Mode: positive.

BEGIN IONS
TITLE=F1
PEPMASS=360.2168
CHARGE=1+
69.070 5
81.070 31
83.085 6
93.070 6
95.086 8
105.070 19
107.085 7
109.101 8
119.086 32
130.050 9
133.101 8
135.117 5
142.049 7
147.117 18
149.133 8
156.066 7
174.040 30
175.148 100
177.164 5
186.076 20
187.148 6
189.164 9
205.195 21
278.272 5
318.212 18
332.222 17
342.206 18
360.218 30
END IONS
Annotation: Composition C21H30NO4+; not identified further. (p = 1.00). Elutes at 390 s.
Peak assignments: 69.070 C5H9+; 81.070 C6H9+; 83.085 C6H11+; 93.070 C7H9+; 95.086 C7H11+; 105.070 C8H9+; 107.085 C8H11+; 109.101 C8H13+; 119.086 C9H11+; 130.050 C5H8NO3+; 133.101 C10H13+; 135.117 C10H15+; 142.049 C6H8NO3+; 147.117 C11H15+; 149.133 C11H17+; 156.066 C7H10NO3+; 175.148 C13H19+; 177.164 C13H21+; 186.076 C8H12NO4+; 187.148 C14H19+; 189.164 C14H21+; 205.195 C15H25+; 332.222 C20H30NO3+; 342.206 C21H28NO3+; 360.218 C21H30NO4+ (precursor)

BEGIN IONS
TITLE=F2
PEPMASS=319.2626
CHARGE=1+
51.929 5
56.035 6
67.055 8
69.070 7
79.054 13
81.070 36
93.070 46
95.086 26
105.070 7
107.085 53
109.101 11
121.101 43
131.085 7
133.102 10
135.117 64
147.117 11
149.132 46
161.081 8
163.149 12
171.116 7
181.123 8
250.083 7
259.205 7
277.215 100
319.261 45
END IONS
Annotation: Composition C21H35O2+; not identified further. (p = 0.98). Elutes at 452 s.
Peak assignments: 67.055 C5H7+; 69.070 C5H9+; 79.054 C6H7+; 81.070 C6H9+; 93.070 C7H9+; 95.086 C7H11+; 105.070 C8H9+; 107.085 C8H11+; 109.101 C8H13+; 121.101 C9H13+; 131.085 C10H11+; 135.117 C10H15+; 147.117 C11H15+; 149.132 C11H17+; 171.116 C13H15+; 181.123 C11H17O2+; 259.205 C18H27O+; 277.215 C18H29O2+; 319.261 C21H35O2+ (precursor)

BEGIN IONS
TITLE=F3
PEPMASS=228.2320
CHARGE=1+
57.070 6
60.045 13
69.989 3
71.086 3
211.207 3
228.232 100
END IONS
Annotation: C14H30NO+; most likely C14H29NO as [M+H]+. No structure assigned. (p = 0.77). Elutes at 433 s.
Ranked candidates for C14H29NO [M+H]+: 0.27 Tetradecanamide, CCCCCCCCCCCCCC(N)=O; 0.05 N-dodecylacetamide, CCCCCCCCCCCCNC(C)=O; 0.68 other
Peak assignments: 57.070 C4H9+; 60.045 C2H6NO+; 71.086 C5H11+; 228.232 C14H30NO+ (precursor)

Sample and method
Species: Mus musculus
Instrument: Q Exactive
Latitude and longitude as deposited: 42.06 N, 87.67 W
Treatment: MV
Strain: C57BL/6N
Extract: methanol-water (1:1)
Sleep: sleep deprivation
Material: stool
Time: post stress
Method: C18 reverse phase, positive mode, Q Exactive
Dataset: ONR Primary - Stool
